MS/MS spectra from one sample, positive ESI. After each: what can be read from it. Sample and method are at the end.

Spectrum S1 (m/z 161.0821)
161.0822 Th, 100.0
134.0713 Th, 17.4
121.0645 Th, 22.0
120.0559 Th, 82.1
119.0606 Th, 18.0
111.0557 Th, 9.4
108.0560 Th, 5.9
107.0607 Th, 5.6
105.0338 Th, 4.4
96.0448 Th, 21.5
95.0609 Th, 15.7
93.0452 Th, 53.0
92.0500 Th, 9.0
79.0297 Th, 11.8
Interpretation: Peaks explained: 134.0713 C7H8N3+, 120.0559 C6H6N3+, 119.0606 C7H7N2+, 93.0452 C5H5N2+. The ion is C8H9N4+. tR 0.1 min.

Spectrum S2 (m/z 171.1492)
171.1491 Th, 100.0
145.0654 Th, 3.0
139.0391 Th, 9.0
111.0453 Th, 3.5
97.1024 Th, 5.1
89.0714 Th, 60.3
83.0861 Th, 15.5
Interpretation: Fragments: 89.0714 C3H9N2O+, 83.0861 C6H11+. C9H19N2O+; most likely C9H18N2O as [M+H]+. No structure assigned. tR 0.1 min.
Candidates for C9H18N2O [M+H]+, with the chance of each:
- 3-Cyclohexyl-1,1-dimethylurea, CN(C)C(=O)NC1CCCCC1: 25%
- 1-Cyclohexyl-3-ethylurea, CCNC(=O)NC1CCCCC1: 5%
- none of these: 70%

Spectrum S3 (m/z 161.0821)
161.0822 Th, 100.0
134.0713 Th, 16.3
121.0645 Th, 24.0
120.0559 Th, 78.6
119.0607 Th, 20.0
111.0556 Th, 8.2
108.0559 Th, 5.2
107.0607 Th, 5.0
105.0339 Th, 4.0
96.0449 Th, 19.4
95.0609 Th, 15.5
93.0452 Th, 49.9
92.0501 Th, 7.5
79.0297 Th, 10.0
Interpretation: Assigned ions: 134.0713 C7H8N3+, 120.0559 C6H6N3+, 119.0607 C7H7N2+, 95.0609 C5H7N2+, 93.0452 C5H5N2+, 79.0297 C4H3N2+. The ion is C8H9N4+. tR 0.2 min.

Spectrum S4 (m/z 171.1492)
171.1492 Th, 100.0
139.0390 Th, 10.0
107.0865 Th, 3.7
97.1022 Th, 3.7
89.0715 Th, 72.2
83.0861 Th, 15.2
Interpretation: Fragments: 107.0865 C8H11+, 97.1022 C7H13+, 89.0715 C3H9N2O+, 83.0861 C6H11+. C9H19N2O+; most likely C9H18N2O as [M+H]+. No structure assigned. tR 0.2 min.
Candidates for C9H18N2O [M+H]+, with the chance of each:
- 3-Cyclohexyl-1,1-dimethylurea, CN(C)C(=O)NC1CCCCC1: 25%
- 1-Cyclohexyl-3-ethylurea, CCNC(=O)NC1CCCCC1: 5%
- none of these: 70%

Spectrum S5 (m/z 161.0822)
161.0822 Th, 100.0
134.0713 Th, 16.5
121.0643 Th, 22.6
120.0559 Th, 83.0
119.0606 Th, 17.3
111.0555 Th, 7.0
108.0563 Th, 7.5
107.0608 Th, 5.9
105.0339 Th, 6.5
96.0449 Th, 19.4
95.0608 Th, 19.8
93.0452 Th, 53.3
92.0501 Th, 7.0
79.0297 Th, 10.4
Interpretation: The ion is C8H9N4+. tR 0.3 min.

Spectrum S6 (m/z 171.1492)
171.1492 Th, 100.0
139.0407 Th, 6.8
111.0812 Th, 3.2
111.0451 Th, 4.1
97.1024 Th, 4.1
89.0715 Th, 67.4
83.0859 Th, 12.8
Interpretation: Main product ions: 111.0812 C7H11O+, 89.0715 C3H9N2O+, 83.0859 C6H11+. C9H19N2O+; most likely C9H18N2O as [M+H]+. No structure assigned. tR 0.3 min.
Candidates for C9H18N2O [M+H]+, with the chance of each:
- 3-Cyclohexyl-1,1-dimethylurea, CN(C)C(=O)NC1CCCCC1: 25%
- 1-Cyclohexyl-3-ethylurea, CCNC(=O)NC1CCCCC1: 5%
- none of these: 70%

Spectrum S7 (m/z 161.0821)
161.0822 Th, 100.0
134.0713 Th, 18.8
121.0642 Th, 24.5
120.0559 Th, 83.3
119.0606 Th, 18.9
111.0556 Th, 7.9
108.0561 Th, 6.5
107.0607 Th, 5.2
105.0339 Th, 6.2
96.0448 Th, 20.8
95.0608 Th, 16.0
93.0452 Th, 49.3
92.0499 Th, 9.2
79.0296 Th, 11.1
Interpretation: Assigned ions: 120.0559 C6H6N3+, 119.0606 C7H7N2+, 93.0452 C5H5N2+. The ion is C8H9N4+. tR 0.4 min.

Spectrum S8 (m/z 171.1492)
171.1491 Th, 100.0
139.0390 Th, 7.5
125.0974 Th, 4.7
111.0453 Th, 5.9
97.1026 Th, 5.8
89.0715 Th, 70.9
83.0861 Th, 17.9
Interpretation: Fragments: 89.0715 C3H9N2O+, 83.0861 C6H11+. C9H19N2O+; most likely C9H18N2O as [M+H]+. No structure assigned. tR 0.4 min.
Candidates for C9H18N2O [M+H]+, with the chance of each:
- 3-Cyclohexyl-1,1-dimethylurea, CN(C)C(=O)NC1CCCCC1: 25%
- 1-Cyclohexyl-3-ethylurea, CCNC(=O)NC1CCCCC1: 5%
- none of these: 70%

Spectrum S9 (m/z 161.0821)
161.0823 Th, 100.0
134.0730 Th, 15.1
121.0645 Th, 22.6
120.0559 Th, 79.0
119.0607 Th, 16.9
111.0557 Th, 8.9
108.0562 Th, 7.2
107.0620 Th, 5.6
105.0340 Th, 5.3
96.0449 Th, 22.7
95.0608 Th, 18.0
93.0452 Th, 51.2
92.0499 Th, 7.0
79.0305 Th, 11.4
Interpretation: The ion is C8H9N4+. tR 0.5 min.

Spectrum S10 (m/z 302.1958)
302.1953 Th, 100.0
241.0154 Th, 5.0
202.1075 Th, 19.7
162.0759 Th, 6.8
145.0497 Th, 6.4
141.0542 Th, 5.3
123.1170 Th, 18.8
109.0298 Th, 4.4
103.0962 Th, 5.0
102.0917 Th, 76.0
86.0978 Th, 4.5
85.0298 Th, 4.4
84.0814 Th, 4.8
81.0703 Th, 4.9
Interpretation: Fragment formulas: 202.1075 C9H16NO4+, 123.1170 C9H15+, 102.0917 C5H12NO+. C15H28NO5+; most likely C15H27NO5 as [M+H]+. No structure assigned. tR 0.6 min.
Candidates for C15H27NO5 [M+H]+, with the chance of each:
- CC1(C)CC(O)CC(C)(C)N1CCOC(=O)CCC(=O)O: 30%
- CC1(C)CC(OC(=O)CCC(=O)O)CC(C)(C)N1CCO: 30%
- none of these: 40%

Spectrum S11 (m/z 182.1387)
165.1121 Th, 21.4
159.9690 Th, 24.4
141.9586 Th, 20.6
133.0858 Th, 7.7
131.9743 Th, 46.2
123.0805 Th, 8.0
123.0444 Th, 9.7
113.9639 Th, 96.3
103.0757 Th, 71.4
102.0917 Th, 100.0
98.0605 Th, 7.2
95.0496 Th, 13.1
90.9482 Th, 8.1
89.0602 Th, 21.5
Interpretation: Fragments: 103.0757 C5H11O2+, 89.0602 C4H9O2+. The ion is C7H20NO4+. tR 0.7 min.

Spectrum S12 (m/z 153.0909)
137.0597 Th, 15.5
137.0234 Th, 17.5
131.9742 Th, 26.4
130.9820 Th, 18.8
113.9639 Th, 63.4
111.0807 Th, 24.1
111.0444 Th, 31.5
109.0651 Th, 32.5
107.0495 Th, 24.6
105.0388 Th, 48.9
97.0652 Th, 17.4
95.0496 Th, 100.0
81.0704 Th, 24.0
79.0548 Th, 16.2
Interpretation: Peaks explained: 111.0807 C7H11O+, 111.0444 C6H7O2+, 109.0651 C7H9O+, 107.0495 C7H7O+, 95.0496 C6H7O+, 81.0704 C6H9+. The ion is C9H13O2+. tR 0.7 min.

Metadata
Source given for the study: environmental samples
Instrument: Q Exactive
Preparation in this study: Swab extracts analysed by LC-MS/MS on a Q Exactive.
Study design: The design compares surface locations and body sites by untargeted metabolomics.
Material: car surface swab
Area: Driver
Title: MS Human habitat Group 3
